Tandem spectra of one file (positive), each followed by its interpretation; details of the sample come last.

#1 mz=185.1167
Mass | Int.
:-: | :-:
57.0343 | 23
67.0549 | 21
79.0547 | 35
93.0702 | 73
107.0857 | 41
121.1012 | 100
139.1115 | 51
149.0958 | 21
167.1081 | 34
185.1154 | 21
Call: Ion C10H17O3+, likely [M+H]+ of C10H16O3; structure open. RT = 518 s.
Peak formulas, by exact mass: 57.0343: C3H5O+; 67.0549: C5H7+; 79.0547: C6H7+; 93.0702: C7H9+ loss of C3H8O3; 107.0857: C8H11+ loss of C2H6O3; 121.1012: C9H13+ loss of CH2O2 + H2O; 139.1115: C9H15O+ loss of CH2O2; 149.0958: C10H13O+ loss of 2 H2O; 185.1154: C10H17O3+ (precursor)

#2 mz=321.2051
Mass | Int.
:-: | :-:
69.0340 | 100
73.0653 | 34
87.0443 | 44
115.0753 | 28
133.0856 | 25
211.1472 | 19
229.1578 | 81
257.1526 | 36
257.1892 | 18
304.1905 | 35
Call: Ion C19H29O4+, likely [M+H]+ of C19H28O4; structure open. RT = 522 s.
Peak formulas, by exact mass: 69.0340: C4H5O+; 73.0653: C4H9O+; 87.0443: C4H7O2+; 115.0753: C6H11O2+; 211.1472: C16H19+; 229.1578: C16H21O+ loss of C3H8O3; 257.1526: C17H21O2+ loss of C2H8O2; 257.1892: C18H25O+ loss of CH2O2 + H2O

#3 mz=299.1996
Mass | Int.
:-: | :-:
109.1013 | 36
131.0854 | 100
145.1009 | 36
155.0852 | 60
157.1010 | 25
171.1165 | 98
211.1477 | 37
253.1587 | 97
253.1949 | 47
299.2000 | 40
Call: Ion formula C20H27O2+; adduct and structure open. RT = 515 s.
Peak formulas, by exact mass: 109.1013: C8H13+; 131.0854: C10H11+; 145.1009: C11H13+; 155.0852: C12H11+; 157.1010: C12H13+; 171.1165: C13H15+; 211.1477: C16H19+ loss of C4H8O2; 253.1587: C18H21O+ loss of C2H6O; 253.1949: C19H25+ loss of CH2O2; 299.2000: C20H27O2+ (precursor)

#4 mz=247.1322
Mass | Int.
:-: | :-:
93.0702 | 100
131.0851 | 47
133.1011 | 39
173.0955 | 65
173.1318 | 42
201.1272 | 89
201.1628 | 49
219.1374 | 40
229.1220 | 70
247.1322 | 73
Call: Ion formula C15H19O3+; adduct and structure open. RT = 524 s.
Peak formulas, by exact mass: 93.0702: C7H9+; 131.0851: C10H11+; 133.1011: C10H13+; 173.0955: C12H13O+ loss of C3H6O2; 173.1318: C13H17+ loss of C2H2O3; 201.1272: C14H17O+ loss of CH2O2; 219.1374: C14H19O2+ loss of CO; 229.1220: C15H17O2+ loss of H2O; 247.1322: C15H19O3+ (precursor)

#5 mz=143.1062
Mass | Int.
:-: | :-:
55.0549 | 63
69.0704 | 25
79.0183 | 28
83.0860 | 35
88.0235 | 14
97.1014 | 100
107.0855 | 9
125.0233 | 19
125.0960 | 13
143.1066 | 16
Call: Ion C8H15O2+, likely [M+H]+ of C8H14O2; structure open. RT = 513 s.
Peak formulas, by exact mass: 55.0549: C4H7+ loss of C4H8O2; 69.0704: C5H9+ loss of C3H6O2; 83.0860: C6H11+ loss of C2H4O2; 97.1014: C7H13+ loss of CH2O2; 107.0855: C8H11+ loss of 2 H2O; 125.0960: C8H13O+ loss of H2O; 143.1066: C8H15O2+ (precursor)

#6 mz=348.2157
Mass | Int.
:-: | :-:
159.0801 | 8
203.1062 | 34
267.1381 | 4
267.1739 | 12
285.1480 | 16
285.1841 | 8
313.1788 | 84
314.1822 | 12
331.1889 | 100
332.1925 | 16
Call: Ion C20H30NO4+, likely [M+NH4]+ of C20H26O4; structure open. Class: Prenol lipids. RT = 516 s.
Structure candidates for C20H26O4 [M+NH4]+, most likely first: 15-Hydroxy-7-oxodehydroabietic acid, CC(C)(O)c1ccc2c(c1)C(=O)CC1C(C)(C(=O)O)CCCC21C (17%); something else (83%)
Peak formulas, by exact mass: 159.0801: C11H11O+; 203.1062: C13H15O2+; 267.1381: C18H19O2+ loss of C2H11NO2; 267.1739: C19H23O+ loss of CH7NO3; 285.1480: C18H21O3+ loss of C2H9NO; 285.1841: C19H25O2+ loss of CH5NO2; 313.1788: C20H25O3+ loss of H2O + NH3; 331.1889: C20H27O4+ loss of NH3

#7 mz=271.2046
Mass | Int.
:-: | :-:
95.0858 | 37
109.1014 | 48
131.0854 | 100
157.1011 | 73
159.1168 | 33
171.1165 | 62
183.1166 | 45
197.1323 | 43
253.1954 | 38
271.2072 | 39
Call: Ion formula C19H27O+; adduct and structure open. Class: Prenol lipids. RT = 521 s.
Peak formulas, by exact mass: 95.0858: C7H11+; 109.1014: C8H13+; 131.0854: C10H11+; 157.1011: C12H13+; 159.1168: C12H15+; 171.1165: C13H15+; 183.1166: C14H15+ loss of C5H12O; 197.1323: C15H17+ loss of C4H10O; 253.1954: C19H25+ loss of H2O; 271.2072: C19H27O+ (precursor)

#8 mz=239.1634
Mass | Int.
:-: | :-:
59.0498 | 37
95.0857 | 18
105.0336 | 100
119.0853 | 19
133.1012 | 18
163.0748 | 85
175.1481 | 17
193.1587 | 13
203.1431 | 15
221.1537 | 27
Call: Ion formula C14H23O3+; adduct and structure open. RT = 517 s.
Peak formulas, by exact mass: 59.0498: C3H7O+; 95.0857: C7H11+; 105.0336: C7H5O+; 119.0853: C9H11+; 133.1012: C10H13+; 175.1481: C13H19+ loss of CH2O2 + H2O; 193.1587: C13H21O+ loss of CH2O2; 203.1431: C14H19O+ loss of 2 H2O; 221.1537: C14H21O2+ loss of H2O

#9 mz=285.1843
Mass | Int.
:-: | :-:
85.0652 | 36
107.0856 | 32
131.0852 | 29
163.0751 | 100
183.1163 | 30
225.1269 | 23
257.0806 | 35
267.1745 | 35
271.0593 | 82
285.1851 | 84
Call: Ion formula C19H25O2+; adduct and structure open. RT = 527 s.
Peak formulas, by exact mass: 85.0652: C5H9O+; 107.0856: C8H11+; 131.0852: C10H11+; 163.0751: C10H11O2+; 183.1163: C14H15+; 225.1269: C16H17O+ loss of C3H8O; 267.1745: C19H23O+ loss of H2O; 285.1851: C19H25O2+ (precursor)

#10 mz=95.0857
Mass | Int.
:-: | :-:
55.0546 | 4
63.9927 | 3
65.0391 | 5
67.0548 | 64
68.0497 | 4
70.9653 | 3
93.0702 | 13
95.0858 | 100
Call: Ion formula C7H11+; adduct and structure open. RT = 516 s.
Peak formulas, by exact mass: 55.0546: C4H7+ loss of C3H4; 65.0391: C5H5+ loss of C2H6; 67.0548: C5H7+ loss of C2H4; 95.0858: C7H11+ (precursor)

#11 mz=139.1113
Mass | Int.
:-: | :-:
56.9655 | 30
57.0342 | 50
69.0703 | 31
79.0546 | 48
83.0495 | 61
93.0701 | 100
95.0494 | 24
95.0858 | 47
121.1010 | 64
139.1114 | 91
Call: Ion formula C9H15O+; adduct and structure open. RT = 514 s.
Peak formulas, by exact mass: 57.0342: C3H5O+ loss of C6H10; 69.0703: C5H9+ loss of C4H6O; 79.0546: C6H7+ loss of C3H8O; 83.0495: C5H7O+ loss of C4H8; 93.0701: C7H9+ loss of C2H6O; 95.0494: C6H7O+ loss of C3H8; 95.0858: C7H11+ loss of C2H4O; 121.1010: C9H13+ loss of H2O; 139.1114: C9H15O+ (precursor)

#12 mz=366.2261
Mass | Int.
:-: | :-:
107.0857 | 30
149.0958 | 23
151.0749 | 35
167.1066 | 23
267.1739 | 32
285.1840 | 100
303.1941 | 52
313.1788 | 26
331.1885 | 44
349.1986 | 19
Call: Ion C20H32NO5+, likely [M+NH4]+ of C20H28O5; structure open. RT = 523 s.
Peak formulas, by exact mass: 107.0857: C8H11+; 149.0958: C10H13O+; 151.0749: C9H11O2+; 167.1066: C10H15O2+; 267.1739: C19H23O+ loss of CH9NO4; 285.1840: C19H25O2+ loss of CH7NO3; 303.1941: C19H27O3+ loss of CH5NO2; 313.1788: C20H25O3+ loss of 2 H2O + NH3

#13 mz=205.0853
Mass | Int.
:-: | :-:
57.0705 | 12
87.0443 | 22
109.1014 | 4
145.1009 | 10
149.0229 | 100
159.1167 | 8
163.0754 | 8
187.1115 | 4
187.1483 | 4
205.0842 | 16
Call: Ion formula C12H13O3+; adduct and structure open. RT = 522 s.
Peak formulas, by exact mass: 57.0705: C4H9+; 87.0443: C4H7O2+; 149.0229: C8H5O3+ loss of C4H8; 163.0754: C10H11O2+ loss of C2H2O; 205.0842: C12H13O3+ (precursor)

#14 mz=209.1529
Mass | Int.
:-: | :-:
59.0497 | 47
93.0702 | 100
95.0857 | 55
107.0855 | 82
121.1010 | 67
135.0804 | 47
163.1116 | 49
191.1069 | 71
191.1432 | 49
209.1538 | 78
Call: Ion formula C13H21O2+; adduct and structure open. RT = 514 s.
Peak formulas, by exact mass: 59.0497: C3H7O+; 93.0702: C7H9+; 95.0857: C7H11+; 107.0855: C8H11+; 121.1010: C9H13+ loss of C4H8O2; 135.0804: C9H11O+ loss of C4H10O; 163.1116: C11H15O+ loss of C2H6O; 191.1432: C13H19O+ loss of H2O; 209.1538: C13H21O2+ (precursor)

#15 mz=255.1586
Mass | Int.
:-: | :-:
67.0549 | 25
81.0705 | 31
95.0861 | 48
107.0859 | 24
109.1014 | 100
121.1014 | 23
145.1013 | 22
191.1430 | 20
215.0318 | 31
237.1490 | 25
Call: Ion C14H23O4+, likely [M+H]+ of C14H22O4; structure open. RT = 527 s.
Peak formulas, by exact mass: 67.0549: C5H7+; 81.0705: C6H9+; 95.0861: C7H11+; 107.0859: C8H11+; 109.1014: C8H13+; 121.1014: C9H13+; 145.1013: C11H13+; 191.1430: C13H19O+ loss of CH2O2 + H2O; 237.1490: C14H21O3+ loss of H2O

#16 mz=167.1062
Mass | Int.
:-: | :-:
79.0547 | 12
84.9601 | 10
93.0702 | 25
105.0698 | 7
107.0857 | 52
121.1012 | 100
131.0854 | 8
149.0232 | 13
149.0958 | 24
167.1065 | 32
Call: Ion formula C10H15O2+; adduct and structure open. RT = 522 s.
Peak formulas, by exact mass: 79.0547: C6H7+ loss of C4H8O2; 93.0702: C7H9+ loss of C3H6O2; 105.0698: C8H9+ loss of C2H6O2; 107.0857: C8H11+ loss of C2H4O2; 121.1012: C9H13+ loss of CH2O2; 131.0854: C10H11+ loss of 2 H2O; 149.0958: C10H13O+ loss of H2O; 167.1065: C10H15O2+ (precursor)

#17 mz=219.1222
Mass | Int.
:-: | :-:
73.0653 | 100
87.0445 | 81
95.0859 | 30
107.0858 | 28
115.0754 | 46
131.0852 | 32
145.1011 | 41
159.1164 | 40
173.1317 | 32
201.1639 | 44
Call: Ion C10H19O5+, likely [M+H]+ of C10H18O5; structure open. RT = 515 s.
Structure candidates for C10H18O5 [M+H]+, most likely first: 3-(3-hydroxyhexanoyloxy)butanoic acid, CCCC(O)CC(=O)OC(C)CC(=O)O (15%); 3-(3-hydroxybutanoyloxy)hexanoic acid, CCCC(CC(=O)O)OC(=O)CC(C)O (3%); something else (82%)
Peak formulas, by exact mass: 73.0653: C4H9O+; 87.0445: C4H7O2+; 95.0859: C7H11+; 107.0858: C8H11+; 115.0754: C6H11O2+

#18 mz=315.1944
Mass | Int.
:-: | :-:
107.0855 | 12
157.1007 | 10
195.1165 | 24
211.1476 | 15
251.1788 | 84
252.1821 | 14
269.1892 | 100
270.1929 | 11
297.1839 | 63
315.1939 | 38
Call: Ion formula C20H27O3+; adduct and structure open. Class: Prenol lipids. RT = 512 s.
Peak formulas, by exact mass: 107.0855: C8H11+; 157.1007: C12H13+; 195.1165: C15H15+; 211.1476: C16H19+; 251.1788: C19H23+ loss of CH2O2 + H2O; 269.1892: C19H25O+ loss of CH2O2; 297.1839: C20H25O2+ loss of H2O; 315.1939: C20H27O3+ (precursor)

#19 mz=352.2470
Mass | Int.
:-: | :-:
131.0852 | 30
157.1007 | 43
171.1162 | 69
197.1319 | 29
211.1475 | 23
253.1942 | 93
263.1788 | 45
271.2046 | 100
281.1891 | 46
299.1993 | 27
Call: Ion C20H34NO4+, likely [M+NH4]+ of C20H30O4; structure open. Class: Prenol lipids. RT = 523 s.
Peak formulas, by exact mass: 131.0852: C10H11+; 157.1007: C12H13+; 171.1162: C13H15+; 253.1942: C19H25+ loss of CH9NO4; 263.1788: C20H23+ loss of H11NO4; 271.2046: C19H27O+ loss of CH7NO3; 281.1891: C20H25O+ loss of H9NO3; 299.1993: C20H27O2+ loss of 2 H2O + NH3

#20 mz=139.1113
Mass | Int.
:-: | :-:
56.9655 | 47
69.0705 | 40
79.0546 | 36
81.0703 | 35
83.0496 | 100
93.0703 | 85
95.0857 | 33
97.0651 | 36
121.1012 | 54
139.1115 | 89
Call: Ion formula C9H15O+; adduct and structure open. RT = 525 s.
Peak formulas, by exact mass: 69.0705: C5H9+ loss of C4H6O; 79.0546: C6H7+ loss of C3H8O; 81.0703: C6H9+ loss of C3H6O; 83.0496: C5H7O+ loss of C4H8; 93.0703: C7H9+ loss of C2H6O; 95.0857: C7H11+ loss of C2H4O; 97.0651: C6H9O+ loss of C3H6; 121.1012: C9H13+ loss of H2O; 139.1115: C9H15O+ (precursor)

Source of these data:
The study covers: Bacteria, Fungi
Acquired on: Q Exactive Plus
This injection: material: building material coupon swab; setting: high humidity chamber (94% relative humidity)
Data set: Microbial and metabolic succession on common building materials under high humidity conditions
